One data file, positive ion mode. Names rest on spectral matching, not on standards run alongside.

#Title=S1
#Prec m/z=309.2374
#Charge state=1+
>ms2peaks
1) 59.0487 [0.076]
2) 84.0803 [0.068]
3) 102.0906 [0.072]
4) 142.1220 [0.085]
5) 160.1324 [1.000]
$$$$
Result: Ion C14H33N2O5+, likely [M+H]+ of C14H32N2O5; structure open. Class: Organonitrogen compounds. Confidence 0.96. Observed at 6.4 min. CE 35.
Peak assignments: 160.1324 = C8H18NO2+; 142.1220 = C8H16NO+; 102.0906 = C5H12NO+; 84.0803 = C5H10N+; 59.0487 = C3H7O+
Structure candidates for C14H32N2O5 [M+H]+, most likely first: CC(O)CN(CC[N+]([O-])(CC(C)O)CC(C)O)CC(C)O (in silico): 0.12; CC(O)CN(CCN(CC(C)O)CC(O)CO)CC(C)O (in silico): 0.06; something else: 0.82

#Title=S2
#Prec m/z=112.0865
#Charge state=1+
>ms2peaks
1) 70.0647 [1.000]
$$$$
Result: Ion formula C5H10N3+; adduct and structure open. Confidence 1.00. Observed at 6.3 min. CE 35.
Peak assignments: 70.0647 = C4H8N+ (loss of CH2N2)

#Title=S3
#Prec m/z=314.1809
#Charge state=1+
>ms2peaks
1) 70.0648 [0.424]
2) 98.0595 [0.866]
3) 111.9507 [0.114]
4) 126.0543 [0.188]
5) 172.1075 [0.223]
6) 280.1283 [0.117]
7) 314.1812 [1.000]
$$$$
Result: Ion C13H24N5O4+, likely [M+H]+ of C13H23N5O4; structure open. Confidence 0.98. Observed at 6.7 min. CE 35.
Peak assignments: 314.1812 = C13H24N5O4+ precursor; 172.1075 = C7H14N3O2+; 126.0543 = C6H8NO2+; 98.0595 = C5H8NO+; 70.0648 = C4H8N+
Structure candidates for C13H23N5O4 [M+H]+, most likely first: COC(=O)C(CCCN=C(N)N)NC(=O)C1CCCN1C=O (in silico): 0.15; something else: 0.85

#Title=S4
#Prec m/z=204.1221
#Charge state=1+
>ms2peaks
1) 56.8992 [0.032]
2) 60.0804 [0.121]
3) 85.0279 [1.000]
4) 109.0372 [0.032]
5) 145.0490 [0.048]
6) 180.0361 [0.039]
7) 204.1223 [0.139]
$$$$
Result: Ion formula C9H18NO4+; adduct and structure open. Confidence 1.00. Observed at 6.4 min. CE 35.
Peak assignments: 204.1223 = C9H18NO4+ precursor; 145.0490 = C6H9O4+ (loss of C3H9N); 85.0279 = C4H5O2+; 60.0804 = C3H10N+

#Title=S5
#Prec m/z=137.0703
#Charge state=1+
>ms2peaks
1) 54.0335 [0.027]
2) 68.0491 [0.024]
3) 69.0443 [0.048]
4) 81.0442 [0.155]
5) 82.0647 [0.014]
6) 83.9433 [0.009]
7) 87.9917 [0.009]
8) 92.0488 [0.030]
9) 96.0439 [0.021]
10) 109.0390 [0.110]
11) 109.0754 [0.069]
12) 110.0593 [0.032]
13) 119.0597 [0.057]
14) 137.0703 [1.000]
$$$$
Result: Ion formula C7H9N2O+; adduct and structure open. Confidence 1.00. Observed at 6.7 min. CE 35.
Peak assignments: 137.0703 = C7H9N2O+ precursor; 119.0597 = C7H7N2+ (loss of H2O); 110.0593 = C6H8NO+ (loss of HCN); 109.0754 = C6H9N2+ (loss of CO); 109.0390 = C5H5N2O+ (loss of C2H4); 96.0439 = C5H6NO+ (loss of C2H3N); 92.0488 = C6H6N+ (loss of CH3NO); 82.0647 = C5H8N+ (loss of C2HNO); 81.0442 = C4H5N2+ (loss of C3H4O); 69.0443 = C3H5N2+ (loss of C4H4O); 68.0491 = C4H6N+ (loss of C3H3NO); 54.0335 = C3H4N+ (loss of C4H5NO)

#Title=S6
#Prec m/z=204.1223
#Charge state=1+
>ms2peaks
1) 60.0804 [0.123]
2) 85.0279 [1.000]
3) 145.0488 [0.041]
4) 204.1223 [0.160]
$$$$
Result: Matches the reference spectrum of Acetylcarnitine. Formula C9H17NO4, ion [M+H]+, structure CC(=O)OC(CC(=O)[O-])C[N+](C)(C)C. Observed at 6.4 min. CE 35.
Peak assignments: 204.1223 = C9H18NO4+ precursor; 145.0488 = C6H9O4+ (loss of C3H9N); 85.0279 = C4H5O2+ acylcarnitine marker; 60.0804 = C3H10N+ protonated trimethylamine

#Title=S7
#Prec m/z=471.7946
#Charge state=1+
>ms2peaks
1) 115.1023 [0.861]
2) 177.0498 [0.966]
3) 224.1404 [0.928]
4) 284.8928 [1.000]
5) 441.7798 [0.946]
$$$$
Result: No annotation. Observed at 6.9 min. CE 35.

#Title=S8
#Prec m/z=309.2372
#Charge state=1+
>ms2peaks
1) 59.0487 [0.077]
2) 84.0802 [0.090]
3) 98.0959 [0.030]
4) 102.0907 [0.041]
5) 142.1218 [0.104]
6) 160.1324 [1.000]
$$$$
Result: Ion C14H33N2O5+, likely [M+H]+ of C14H32N2O5; structure open. Confidence 0.96. Observed at 6.5 min. CE 35.
Peak assignments: 160.1324 = C8H18NO2+; 142.1218 = C8H16NO+; 102.0907 = C5H12NO+; 84.0802 = C5H10N+; 59.0487 = C3H7O+
Structure candidates for C14H32N2O5 [M+H]+, most likely first: CC(O)CN(CC[N+]([O-])(CC(C)O)CC(C)O)CC(C)O (in silico): 0.12; CC(O)CN(CCN(CC(C)O)CC(O)CO)CC(C)O (in silico): 0.06; something else: 0.82

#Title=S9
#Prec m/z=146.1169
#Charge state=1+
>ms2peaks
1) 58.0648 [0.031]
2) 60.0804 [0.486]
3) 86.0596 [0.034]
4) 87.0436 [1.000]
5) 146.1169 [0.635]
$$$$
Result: Ion formula C7H16NO2+; adduct and structure open. Confidence 1.00. Observed at 6.7 min. CE 35.
Peak assignments: 146.1169 = C7H16NO2+ precursor; 87.0436 = C4H7O2+ (loss of C3H9N); 60.0804 = C3H10N+ (loss of C4H6O2)

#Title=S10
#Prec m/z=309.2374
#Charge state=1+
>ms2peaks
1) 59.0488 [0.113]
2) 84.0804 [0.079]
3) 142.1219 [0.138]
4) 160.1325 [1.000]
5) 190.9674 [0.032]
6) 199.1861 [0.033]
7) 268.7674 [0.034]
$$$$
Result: Ion C14H33N2O5+, likely [M+H]+ of C14H32N2O5; structure open. Confidence 0.96. Observed at 6.3 min. CE 35.
Peak assignments: 160.1325 = C8H18NO2+; 142.1219 = C8H16NO+; 84.0804 = C5H10N+; 59.0488 = C3H7O+
Structure candidates for C14H32N2O5 [M+H]+, most likely first: CC(O)CN(CC[N+]([O-])(CC(C)O)CC(C)O)CC(C)O (in silico): 0.12; CC(O)CN(CCN(CC(C)O)CC(O)CO)CC(C)O (in silico): 0.06; something else: 0.82

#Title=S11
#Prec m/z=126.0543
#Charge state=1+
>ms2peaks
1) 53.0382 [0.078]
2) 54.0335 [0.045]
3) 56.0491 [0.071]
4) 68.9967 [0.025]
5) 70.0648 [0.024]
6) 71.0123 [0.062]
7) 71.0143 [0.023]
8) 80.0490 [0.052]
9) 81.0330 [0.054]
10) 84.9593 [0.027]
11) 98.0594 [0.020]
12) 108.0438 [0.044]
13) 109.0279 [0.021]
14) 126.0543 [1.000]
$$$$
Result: Ion C6H8NO2+, likely [M+H]+ of C6H7NO2; structure open. Confidence 0.97. Observed at 6.6 min. CE 35.
Peak assignments: 126.0543 = C6H8NO2+ precursor; 109.0279 = C6H5O2+ (loss of NH3); 108.0438 = C6H6NO+ (loss of H2O); 98.0594 = C5H8NO+ (loss of CO); 81.0330 = C5H5O+ (loss of CH3NO); 80.0490 = C5H6N+ (loss of CH2O2); 71.0123 = C3H3O2+ (loss of C3H5N); 70.0648 = C4H8N+ (loss of C2O2); 68.9967 = C3HO2+ (loss of C3H7N); 56.0491 = C3H6N+ (loss of C3H2O2); 54.0335 = C3H4N+ (loss of C3H4O2); 53.0382 = C4H5+ (loss of C2H3NO2)
Structure candidates for C6H7NO2 [M+H]+, most likely first: 2-methyl-4H-1,4-oxazepin-5-one, CC1=CNC(=O)C=CO1: 0.06; Cc1occc(=O)c1N (in silico): 0.04; Cc1c(N)occc1=O (in silico): 0.03; something else: 0.87

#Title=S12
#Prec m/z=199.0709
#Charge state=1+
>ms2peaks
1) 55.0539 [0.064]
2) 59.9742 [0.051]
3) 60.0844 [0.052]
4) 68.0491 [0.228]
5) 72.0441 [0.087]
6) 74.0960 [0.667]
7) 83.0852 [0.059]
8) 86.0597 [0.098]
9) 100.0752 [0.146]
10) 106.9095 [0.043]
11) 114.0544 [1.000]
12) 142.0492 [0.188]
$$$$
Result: Ion formula C8H11N2O4+; adduct and structure open. Confidence 0.98. Observed at 6.7 min. CE 35.
Peak assignments: 142.0492 = C6H8NO3+ (loss of C2H3NO); 114.0544 = C5H8NO2+ (loss of C3H3NO2); 100.0752 = C5H10NO+ (loss of C3HNO3); 86.0597 = C4H8NO+; 83.0852 = C6H11+; 72.0441 = C3H6NO+; 68.0491 = C4H6N+; 55.0539 = C4H7+

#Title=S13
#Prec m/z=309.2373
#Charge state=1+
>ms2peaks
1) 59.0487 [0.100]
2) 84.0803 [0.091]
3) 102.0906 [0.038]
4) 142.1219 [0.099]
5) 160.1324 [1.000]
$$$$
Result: Ion C14H33N2O5+, likely [M+H]+ of C14H32N2O5; structure open. Class: Organonitrogen compounds. Confidence 0.96. Observed at 6.4 min. CE 35.
Peak assignments: 160.1324 = C8H18NO2+; 142.1219 = C8H16NO+; 84.0803 = C5H10N+; 59.0487 = C3H7O+
Structure candidates for C14H32N2O5 [M+H]+, most likely first: CC(O)CN(CC[N+]([O-])(CC(C)O)CC(C)O)CC(C)O (in silico): 0.12; CC(O)CN(CCN(CC(C)O)CC(O)CO)CC(C)O (in silico): 0.06; something else: 0.82

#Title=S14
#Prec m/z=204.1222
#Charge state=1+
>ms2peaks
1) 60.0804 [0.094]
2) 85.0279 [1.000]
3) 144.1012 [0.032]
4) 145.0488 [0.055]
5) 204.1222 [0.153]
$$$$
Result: Level 2: Acetylcarnitine | C9H17NO4 | [M+H]+ | CC(=O)OC(CC(=O)[O-])C[N+](C)(C)C. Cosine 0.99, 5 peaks. Observed at 6.3 min. CE 35.
Peak assignments: 204.1222 = C9H18NO4+ precursor; 145.0488 = C6H9O4+ (loss of C3H9N); 144.1012 = C7H14NO2+ (loss of C2H4O2); 85.0279 = C4H5O2+ acylcarnitine marker; 60.0804 = C3H10N+ protonated trimethylamine

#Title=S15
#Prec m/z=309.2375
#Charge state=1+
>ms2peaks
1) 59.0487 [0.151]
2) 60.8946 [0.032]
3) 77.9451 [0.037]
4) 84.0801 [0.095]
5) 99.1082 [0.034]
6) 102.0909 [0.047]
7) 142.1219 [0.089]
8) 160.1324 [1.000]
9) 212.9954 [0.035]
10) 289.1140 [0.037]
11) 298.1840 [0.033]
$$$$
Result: Ion C14H33N2O5+, likely [M+H]+ of C14H32N2O5; structure open. Confidence 0.95. Observed at 6.8 min. CE 35.
Peak assignments: 160.1324 = C8H18NO2+; 142.1219 = C8H16NO+; 102.0909 = C5H12NO+; 84.0801 = C5H10N+; 59.0487 = C3H7O+
Structure candidates for C14H32N2O5 [M+H]+, most likely first: CC(O)CN(CC[N+]([O-])(CC(C)O)CC(C)O)CC(C)O (in silico): 0.12; CC(O)CN(CCN(CC(C)O)CC(O)CO)CC(C)O (in silico): 0.06; something else: 0.82

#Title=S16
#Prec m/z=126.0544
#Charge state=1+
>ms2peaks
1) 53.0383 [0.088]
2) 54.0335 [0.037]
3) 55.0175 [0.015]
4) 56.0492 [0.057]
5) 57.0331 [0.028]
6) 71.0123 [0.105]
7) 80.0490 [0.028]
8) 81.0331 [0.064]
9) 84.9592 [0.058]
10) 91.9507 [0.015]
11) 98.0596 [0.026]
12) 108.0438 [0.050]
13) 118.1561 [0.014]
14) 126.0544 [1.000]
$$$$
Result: Ion formula C6H8NO2+; adduct and structure open. Possibly formed in the source. Confidence 1.00. Observed at 6.6 min. CE 35.
Peak assignments: 126.0544 = C6H8NO2+ precursor; 108.0438 = C6H6NO+ (loss of H2O); 98.0596 = C5H8NO+ (loss of CO); 81.0331 = C5H5O+ (loss of CH3NO); 80.0490 = C5H6N+ (loss of CH2O2); 71.0123 = C3H3O2+ (loss of C3H5N); 57.0331 = C3H5O+ (loss of C3H3NO); 56.0492 = C3H6N+ (loss of C3H2O2); 55.0175 = C3H3O+ (loss of C3H5NO); 54.0335 = C3H4N+ (loss of C3H4O2); 53.0383 = C4H5+ (loss of C2H3NO2)

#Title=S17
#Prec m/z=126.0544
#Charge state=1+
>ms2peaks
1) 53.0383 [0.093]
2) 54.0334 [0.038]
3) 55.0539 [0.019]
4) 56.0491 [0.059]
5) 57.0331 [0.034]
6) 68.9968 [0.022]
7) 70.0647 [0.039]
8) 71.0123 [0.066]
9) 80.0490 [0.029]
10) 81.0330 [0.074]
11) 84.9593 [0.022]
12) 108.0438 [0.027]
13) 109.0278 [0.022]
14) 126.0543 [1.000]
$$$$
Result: Ion C6H8NO2+, likely [M+H]+ of C6H7NO2; structure open. Confidence 0.99. Observed at 6.5 min. CE 35.
Peak assignments: 126.0543 = C6H8NO2+ precursor; 109.0278 = C6H5O2+ (loss of NH3); 108.0438 = C6H6NO+ (loss of H2O); 81.0330 = C5H5O+ (loss of CH3NO); 80.0490 = C5H6N+ (loss of CH2O2); 71.0123 = C3H3O2+ (loss of C3H5N); 70.0647 = C4H8N+ (loss of C2O2); 68.9968 = C3HO2+ (loss of C3H7N); 57.0331 = C3H5O+ (loss of C3H3NO); 56.0491 = C3H6N+ (loss of C3H2O2); 55.0539 = C4H7+ (loss of C2HNO2); 54.0334 = C3H4N+ (loss of C3H4O2); 53.0383 = C4H5+ (loss of C2H3NO2)
Structure candidates for C6H7NO2 [M+H]+, most likely first: 2-methyl-4H-1,4-oxazepin-5-one, CC1=CNC(=O)C=CO1: 0.06; Cc1occc(=O)c1N (in silico): 0.04; Cc1c(N)occc1=O (in silico): 0.03; something else: 0.87

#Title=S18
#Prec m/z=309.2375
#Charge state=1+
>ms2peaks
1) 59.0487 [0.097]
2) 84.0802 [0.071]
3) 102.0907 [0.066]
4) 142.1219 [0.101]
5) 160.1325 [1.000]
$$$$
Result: Ion C14H33N2O5+, likely [M+H]+ of C14H32N2O5; structure open. Class: Organonitrogen compounds. Confidence 0.96. Observed at 6.5 min. CE 35.
Peak assignments: 160.1325 = C8H18NO2+; 142.1219 = C8H16NO+; 102.0907 = C5H12NO+; 84.0802 = C5H10N+; 59.0487 = C3H7O+
Structure candidates for C14H32N2O5 [M+H]+, most likely first: CC(O)CN(CC[N+]([O-])(CC(C)O)CC(C)O)CC(C)O (in silico): 0.12; CC(O)CN(CCN(CC(C)O)CC(O)CO)CC(C)O (in silico): 0.06; something else: 0.82

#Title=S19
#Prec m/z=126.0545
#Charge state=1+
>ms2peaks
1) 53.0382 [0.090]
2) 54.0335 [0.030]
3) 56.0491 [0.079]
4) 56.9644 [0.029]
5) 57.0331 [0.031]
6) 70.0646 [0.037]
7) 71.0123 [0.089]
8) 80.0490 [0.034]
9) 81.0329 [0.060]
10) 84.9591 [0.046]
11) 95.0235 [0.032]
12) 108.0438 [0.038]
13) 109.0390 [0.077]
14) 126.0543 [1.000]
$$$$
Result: Ion C6H8NO2+, likely [M+H]+ of C6H7NO2; structure open. Confidence 0.96. Observed at 6.8 min. CE 35.
Peak assignments: 126.0543 = C6H8NO2+ precursor; 108.0438 = C6H6NO+ (loss of H2O); 81.0329 = C5H5O+ (loss of CH3NO); 80.0490 = C5H6N+ (loss of CH2O2); 71.0123 = C3H3O2+ (loss of C3H5N); 70.0646 = C4H8N+ (loss of C2O2); 57.0331 = C3H5O+ (loss of C3H3NO); 56.0491 = C3H6N+ (loss of C3H2O2); 54.0335 = C3H4N+ (loss of C3H4O2); 53.0382 = C4H5+ (loss of C2H3NO2)
Structure candidates for C6H7NO2 [M+H]+, most likely first: 2-methyl-4H-1,4-oxazepin-5-one, CC1=CNC(=O)C=CO1: 0.06; Cc1occc(=O)c1N (in silico): 0.04; Cc1c(N)occc1=O (in silico): 0.03; something else: 0.87

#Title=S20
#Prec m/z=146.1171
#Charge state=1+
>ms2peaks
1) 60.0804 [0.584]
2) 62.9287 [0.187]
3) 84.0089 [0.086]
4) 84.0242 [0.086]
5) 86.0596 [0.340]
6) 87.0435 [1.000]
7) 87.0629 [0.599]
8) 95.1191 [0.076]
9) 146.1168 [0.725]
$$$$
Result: Ion formula C7H16NO2+; adduct and structure open. Confidence 1.00. Observed at 6.8 min. CE 35.
Peak assignments: 146.1168 = C7H16NO2+ precursor; 87.0435 = C4H7O2+ (loss of C3H9N); 86.0596 = C4H8NO+ (loss of C3H8O); 60.0804 = C3H10N+ (loss of C4H6O2)

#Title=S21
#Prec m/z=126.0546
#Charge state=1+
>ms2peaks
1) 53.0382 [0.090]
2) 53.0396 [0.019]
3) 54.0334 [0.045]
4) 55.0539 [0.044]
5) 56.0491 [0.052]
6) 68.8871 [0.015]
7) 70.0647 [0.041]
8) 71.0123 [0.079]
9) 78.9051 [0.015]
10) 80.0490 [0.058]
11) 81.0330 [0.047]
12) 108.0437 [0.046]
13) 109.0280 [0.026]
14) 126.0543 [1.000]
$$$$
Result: Ion C6H8NO2+, likely [M+H]+ of C6H7NO2; structure open. Confidence 0.97. Observed at 6.4 min. CE 35.
Peak assignments: 126.0543 = C6H8NO2+ precursor; 109.0280 = C6H5O2+ (loss of NH3); 108.0437 = C6H6NO+ (loss of H2O); 81.0330 = C5H5O+ (loss of CH3NO); 80.0490 = C5H6N+ (loss of CH2O2); 71.0123 = C3H3O2+ (loss of C3H5N); 70.0647 = C4H8N+ (loss of C2O2); 56.0491 = C3H6N+ (loss of C3H2O2); 55.0539 = C4H7+ (loss of C2HNO2); 54.0334 = C3H4N+ (loss of C3H4O2); 53.0382 = C4H5+ (loss of C2H3NO2)
Structure candidates for C6H7NO2 [M+H]+, most likely first: 2-methyl-4H-1,4-oxazepin-5-one, CC1=CNC(=O)C=CO1: 0.06; Cc1occc(=O)c1N (in silico): 0.04; Cc1c(N)occc1=O (in silico): 0.03; something else: 0.87

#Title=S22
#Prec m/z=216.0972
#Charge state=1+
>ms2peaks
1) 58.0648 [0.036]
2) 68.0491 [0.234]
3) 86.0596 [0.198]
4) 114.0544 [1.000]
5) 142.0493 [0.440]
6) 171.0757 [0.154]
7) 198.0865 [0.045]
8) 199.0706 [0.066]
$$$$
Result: Ion C8H14N3O4+, likely [M+H]+ of C8H13N3O4; structure open. Confidence 0.99. Observed at 6.7 min. CE 35.
Peak assignments: 199.0706 = C8H11N2O4+ (loss of NH3); 198.0865 = C8H12N3O3+ (loss of H2O); 171.0757 = C7H11N2O3+ (loss of CH3NO); 142.0493 = C6H8NO3+ (loss of C2H6N2O); 114.0544 = C5H8NO2+; 86.0596 = C4H8NO+; 68.0491 = C4H6N+
Structure candidates for C8H13N3O4 [M+H]+, most likely first: NC(=O)CNC(=O)C1CC(O)CN1C=O (in silico): 0.12; NC(=O)CNC(=O)CN1CC(O)CC1=O: 0.04; something else: 0.84

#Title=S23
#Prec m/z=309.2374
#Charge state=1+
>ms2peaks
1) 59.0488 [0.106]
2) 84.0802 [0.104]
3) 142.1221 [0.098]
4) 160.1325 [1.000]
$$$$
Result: Ion C14H33N2O5+, likely [M+H]+ of C14H32N2O5; structure open. Confidence 0.96. Observed at 6.7 min. CE 35.
Peak assignments: 160.1325 = C8H18NO2+; 142.1221 = C8H16NO+; 84.0802 = C5H10N+; 59.0488 = C3H7O+
Structure candidates for C14H32N2O5 [M+H]+, most likely first: CC(O)CN(CC[N+]([O-])(CC(C)O)CC(C)O)CC(C)O (in silico): 0.12; CC(O)CN(CCN(CC(C)O)CC(O)CO)CC(C)O (in silico): 0.06; something else: 0.82

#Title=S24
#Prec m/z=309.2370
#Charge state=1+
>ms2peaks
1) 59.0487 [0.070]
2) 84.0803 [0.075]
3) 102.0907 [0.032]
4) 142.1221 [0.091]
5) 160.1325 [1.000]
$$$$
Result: Ion C14H33N2O5+, likely [M+H]+ of C14H32N2O5; structure open. Confidence 0.96. Observed at 6.6 min. CE 35.
Peak assignments: 160.1325 = C8H18NO2+; 142.1221 = C8H16NO+; 84.0803 = C5H10N+; 59.0487 = C3H7O+
Structure candidates for C14H32N2O5 [M+H]+, most likely first: CC(O)CN(CC[N+]([O-])(CC(C)O)CC(C)O)CC(C)O (in silico): 0.12; CC(O)CN(CCN(CC(C)O)CC(O)CO)CC(C)O (in silico): 0.06; something else: 0.82

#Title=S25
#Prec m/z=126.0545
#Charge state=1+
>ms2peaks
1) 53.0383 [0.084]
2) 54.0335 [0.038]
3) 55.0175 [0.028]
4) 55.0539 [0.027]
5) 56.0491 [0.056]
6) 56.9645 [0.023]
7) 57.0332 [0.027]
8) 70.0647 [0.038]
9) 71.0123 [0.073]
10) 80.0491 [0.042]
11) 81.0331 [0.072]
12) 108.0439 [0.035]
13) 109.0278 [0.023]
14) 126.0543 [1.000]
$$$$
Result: Ion C6H8NO2+, likely [M+H]+ of C6H7NO2; structure open. Confidence 0.98. Observed at 6.4 min. CE 35.
Peak assignments: 126.0543 = C6H8NO2+ precursor; 109.0278 = C6H5O2+ (loss of NH3); 108.0439 = C6H6NO+ (loss of H2O); 81.0331 = C5H5O+ (loss of CH3NO); 80.0491 = C5H6N+ (loss of CH2O2); 71.0123 = C3H3O2+ (loss of C3H5N); 70.0647 = C4H8N+ (loss of C2O2); 57.0332 = C3H5O+ (loss of C3H3NO); 56.0491 = C3H6N+ (loss of C3H2O2); 55.0539 = C4H7+ (loss of C2HNO2); 55.0175 = C3H3O+ (loss of C3H5NO); 54.0335 = C3H4N+ (loss of C3H4O2); 53.0383 = C4H5+ (loss of C2H3NO2)
Structure candidates for C6H7NO2 [M+H]+, most likely first: 2-methyl-4H-1,4-oxazepin-5-one, CC1=CNC(=O)C=CO1: 0.06; Cc1occc(=O)c1N (in silico): 0.04; Cc1c(N)occc1=O (in silico): 0.03; something else: 0.87

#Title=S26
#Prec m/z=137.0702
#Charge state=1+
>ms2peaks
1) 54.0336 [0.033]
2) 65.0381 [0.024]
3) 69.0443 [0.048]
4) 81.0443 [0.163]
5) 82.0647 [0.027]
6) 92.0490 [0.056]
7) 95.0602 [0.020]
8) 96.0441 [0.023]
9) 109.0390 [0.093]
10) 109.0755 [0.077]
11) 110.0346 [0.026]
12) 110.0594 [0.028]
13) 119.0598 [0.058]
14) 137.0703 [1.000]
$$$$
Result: Ion formula C7H9N2O+; adduct and structure open. Confidence 1.00. Observed at 6.8 min. CE 35.
Peak assignments: 137.0703 = C7H9N2O+ precursor; 119.0598 = C7H7N2+ (loss of H2O); 110.0594 = C6H8NO+ (loss of HCN); 109.0755 = C6H9N2+ (loss of CO); 109.0390 = C5H5N2O+ (loss of C2H4); 96.0441 = C5H6NO+ (loss of C2H3N); 95.0602 = C5H7N2+ (loss of C2H2O); 92.0490 = C6H6N+ (loss of CH3NO); 82.0647 = C5H8N+ (loss of C2HNO); 81.0443 = C4H5N2+ (loss of C3H4O); 69.0443 = C3H5N2+ (loss of C4H4O); 65.0381 = C5H5+ (loss of C2H4N2O); 54.0336 = C3H4N+ (loss of C4H5NO)

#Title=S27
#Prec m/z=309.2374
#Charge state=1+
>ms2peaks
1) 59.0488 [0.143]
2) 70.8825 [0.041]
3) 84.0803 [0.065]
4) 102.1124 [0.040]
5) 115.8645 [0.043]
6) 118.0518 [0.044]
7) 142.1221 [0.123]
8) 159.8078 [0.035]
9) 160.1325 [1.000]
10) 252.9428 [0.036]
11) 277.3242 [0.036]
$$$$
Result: Ion C14H33N2O5+, likely [M+H]+ of C14H32N2O5; structure open. Confidence 0.94. Observed at 6.8 min. CE 35.
Peak assignments: 160.1325 = C8H18NO2+; 142.1221 = C8H16NO+; 84.0803 = C5H10N+; 59.0488 = C3H7O+
Structure candidates for C14H32N2O5 [M+H]+, most likely first: CC(O)CN(CC[N+]([O-])(CC(C)O)CC(C)O)CC(C)O (in silico): 0.12; CC(O)CN(CCN(CC(C)O)CC(O)CO)CC(C)O (in silico): 0.06; something else: 0.82

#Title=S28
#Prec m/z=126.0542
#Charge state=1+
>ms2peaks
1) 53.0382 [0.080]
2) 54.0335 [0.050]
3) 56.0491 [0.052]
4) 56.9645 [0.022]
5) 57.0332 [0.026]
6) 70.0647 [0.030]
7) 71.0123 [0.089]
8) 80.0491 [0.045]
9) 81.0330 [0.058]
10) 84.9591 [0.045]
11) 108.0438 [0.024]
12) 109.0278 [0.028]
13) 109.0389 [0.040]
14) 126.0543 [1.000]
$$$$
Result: Ion formula C6H8NO2+; adduct and structure open. Possibly formed in the source. Confidence 1.00. Observed at 6.8 min. CE 35.
Peak assignments: 126.0543 = C6H8NO2+ precursor; 109.0278 = C6H5O2+ (loss of NH3); 108.0438 = C6H6NO+ (loss of H2O); 81.0330 = C5H5O+ (loss of CH3NO); 80.0491 = C5H6N+ (loss of CH2O2); 71.0123 = C3H3O2+ (loss of C3H5N); 70.0647 = C4H8N+ (loss of C2O2); 57.0332 = C3H5O+ (loss of C3H3NO); 56.0491 = C3H6N+ (loss of C3H2O2); 54.0335 = C3H4N+ (loss of C3H4O2); 53.0382 = C4H5+ (loss of C2H3NO2)

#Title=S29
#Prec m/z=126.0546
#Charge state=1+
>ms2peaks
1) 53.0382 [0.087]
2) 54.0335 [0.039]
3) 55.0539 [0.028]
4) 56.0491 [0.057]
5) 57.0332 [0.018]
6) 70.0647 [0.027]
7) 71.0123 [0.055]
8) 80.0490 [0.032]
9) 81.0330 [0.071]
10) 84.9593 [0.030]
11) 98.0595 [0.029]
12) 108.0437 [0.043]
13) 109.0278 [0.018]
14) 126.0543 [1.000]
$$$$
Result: Ion formula C6H8NO2+; adduct and structure open. Possibly formed in the source. Confidence 1.00. Observed at 6.7 min. CE 35.
Peak assignments: 126.0543 = C6H8NO2+ precursor; 109.0278 = C6H5O2+ (loss of NH3); 108.0437 = C6H6NO+ (loss of H2O); 98.0595 = C5H8NO+ (loss of CO); 81.0330 = C5H5O+ (loss of CH3NO); 80.0490 = C5H6N+ (loss of CH2O2); 71.0123 = C3H3O2+ (loss of C3H5N); 70.0647 = C4H8N+ (loss of C2O2); 57.0332 = C3H5O+ (loss of C3H3NO); 56.0491 = C3H6N+ (loss of C3H2O2); 55.0539 = C4H7+ (loss of C2HNO2); 54.0335 = C3H4N+ (loss of C3H4O2); 53.0382 = C4H5+ (loss of C2H3NO2)

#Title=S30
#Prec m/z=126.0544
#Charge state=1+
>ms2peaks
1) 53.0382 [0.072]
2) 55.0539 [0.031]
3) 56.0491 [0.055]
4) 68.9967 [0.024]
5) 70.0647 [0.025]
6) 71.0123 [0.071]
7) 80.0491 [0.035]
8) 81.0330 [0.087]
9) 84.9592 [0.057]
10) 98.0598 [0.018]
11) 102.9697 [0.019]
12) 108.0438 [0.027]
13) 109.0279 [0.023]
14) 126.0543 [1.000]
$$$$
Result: Ion C6H8NO2+, likely [M+H]+ of C6H7NO2; structure open. Confidence 0.97. Observed at 6.9 min. CE 35.
Peak assignments: 126.0543 = C6H8NO2+ precursor; 109.0279 = C6H5O2+ (loss of NH3); 108.0438 = C6H6NO+ (loss of H2O); 98.0598 = C5H8NO+ (loss of CO); 81.0330 = C5H5O+ (loss of CH3NO); 80.0491 = C5H6N+ (loss of CH2O2); 71.0123 = C3H3O2+ (loss of C3H5N); 70.0647 = C4H8N+ (loss of C2O2); 68.9967 = C3HO2+ (loss of C3H7N); 56.0491 = C3H6N+ (loss of C3H2O2); 55.0539 = C4H7+ (loss of C2HNO2); 53.0382 = C4H5+ (loss of C2H3NO2)
Structure candidates for C6H7NO2 [M+H]+, most likely first: 2-methyl-4H-1,4-oxazepin-5-one, CC1=CNC(=O)C=CO1: 0.06; Cc1occc(=O)c1N (in silico): 0.04; Cc1c(N)occc1=O (in silico): 0.03; something else: 0.87

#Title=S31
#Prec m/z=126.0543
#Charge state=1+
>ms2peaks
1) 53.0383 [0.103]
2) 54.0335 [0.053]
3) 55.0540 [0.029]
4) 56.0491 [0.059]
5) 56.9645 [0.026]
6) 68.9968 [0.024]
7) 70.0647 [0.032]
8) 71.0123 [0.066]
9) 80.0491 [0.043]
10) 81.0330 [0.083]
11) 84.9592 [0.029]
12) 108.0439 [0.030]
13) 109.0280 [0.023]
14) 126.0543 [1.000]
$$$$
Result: Ion formula C6H8NO2+; adduct and structure open. Possibly formed in the source. Confidence 1.00. Observed at 6.7 min. CE 35.
Peak assignments: 126.0543 = C6H8NO2+ precursor; 109.0280 = C6H5O2+ (loss of NH3); 108.0439 = C6H6NO+ (loss of H2O); 81.0330 = C5H5O+ (loss of CH3NO); 80.0491 = C5H6N+ (loss of CH2O2); 71.0123 = C3H3O2+ (loss of C3H5N); 70.0647 = C4H8N+ (loss of C2O2); 68.9968 = C3HO2+ (loss of C3H7N); 56.0491 = C3H6N+ (loss of C3H2O2); 55.0540 = C4H7+ (loss of C2HNO2); 54.0335 = C3H4N+ (loss of C3H4O2); 53.0383 = C4H5+ (loss of C2H3NO2)

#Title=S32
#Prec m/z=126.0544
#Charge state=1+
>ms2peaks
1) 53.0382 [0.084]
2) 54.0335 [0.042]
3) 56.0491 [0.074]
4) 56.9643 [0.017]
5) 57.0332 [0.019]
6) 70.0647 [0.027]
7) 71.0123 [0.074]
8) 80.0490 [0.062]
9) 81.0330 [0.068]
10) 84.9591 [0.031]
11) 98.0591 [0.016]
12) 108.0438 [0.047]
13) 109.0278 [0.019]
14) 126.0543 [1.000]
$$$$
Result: Ion C6H8NO2+, likely [M+H]+ of C6H7NO2; structure open. Confidence 0.97. Observed at 6.5 min. CE 35.
Peak assignments: 126.0543 = C6H8NO2+ precursor; 109.0278 = C6H5O2+ (loss of NH3); 108.0438 = C6H6NO+ (loss of H2O); 98.0591 = C5H8NO+ (loss of CO); 81.0330 = C5H5O+ (loss of CH3NO); 80.0490 = C5H6N+ (loss of CH2O2); 71.0123 = C3H3O2+ (loss of C3H5N); 70.0647 = C4H8N+ (loss of C2O2); 57.0332 = C3H5O+ (loss of C3H3NO); 56.0491 = C3H6N+ (loss of C3H2O2); 54.0335 = C3H4N+ (loss of C3H4O2); 53.0382 = C4H5+ (loss of C2H3NO2)
Structure candidates for C6H7NO2 [M+H]+, most likely first: 2-methyl-4H-1,4-oxazepin-5-one, CC1=CNC(=O)C=CO1: 0.06; Cc1occc(=O)c1N (in silico): 0.04; Cc1c(N)occc1=O (in silico): 0.03; something else: 0.87

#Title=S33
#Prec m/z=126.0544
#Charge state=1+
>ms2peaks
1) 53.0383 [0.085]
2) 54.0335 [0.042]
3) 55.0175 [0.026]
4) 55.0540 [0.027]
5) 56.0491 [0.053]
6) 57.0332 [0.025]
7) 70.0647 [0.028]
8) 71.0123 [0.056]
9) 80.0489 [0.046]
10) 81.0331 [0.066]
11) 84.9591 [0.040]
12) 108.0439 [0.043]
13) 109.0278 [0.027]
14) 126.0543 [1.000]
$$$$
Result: Ion C6H8NO2+, likely [M+H]+ of C6H7NO2; structure open. Confidence 0.98. Observed at 6.9 min. CE 35.
Peak assignments: 126.0543 = C6H8NO2+ precursor; 109.0278 = C6H5O2+ (loss of NH3); 108.0439 = C6H6NO+ (loss of H2O); 81.0331 = C5H5O+ (loss of CH3NO); 80.0489 = C5H6N+ (loss of CH2O2); 71.0123 = C3H3O2+ (loss of C3H5N); 70.0647 = C4H8N+ (loss of C2O2); 57.0332 = C3H5O+ (loss of C3H3NO); 56.0491 = C3H6N+ (loss of C3H2O2); 55.0540 = C4H7+ (loss of C2HNO2); 55.0175 = C3H3O+ (loss of C3H5NO); 54.0335 = C3H4N+ (loss of C3H4O2); 53.0383 = C4H5+ (loss of C2H3NO2)
Structure candidates for C6H7NO2 [M+H]+, most likely first: 2-methyl-4H-1,4-oxazepin-5-one, CC1=CNC(=O)C=CO1: 0.06; Cc1occc(=O)c1N (in silico): 0.04; Cc1c(N)occc1=O (in silico): 0.03; something else: 0.87

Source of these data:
Organism or sample type: Homo sapiens
Instrument: Obitrap ID-X Tribrid
Sample metadata: clinical group: deceased body donor; decomposition stage: Fresh; method: HILIC, positive ESI, metabolomics; material: tibial bone; time: 2-10 days (fresh, pre-placement)
Data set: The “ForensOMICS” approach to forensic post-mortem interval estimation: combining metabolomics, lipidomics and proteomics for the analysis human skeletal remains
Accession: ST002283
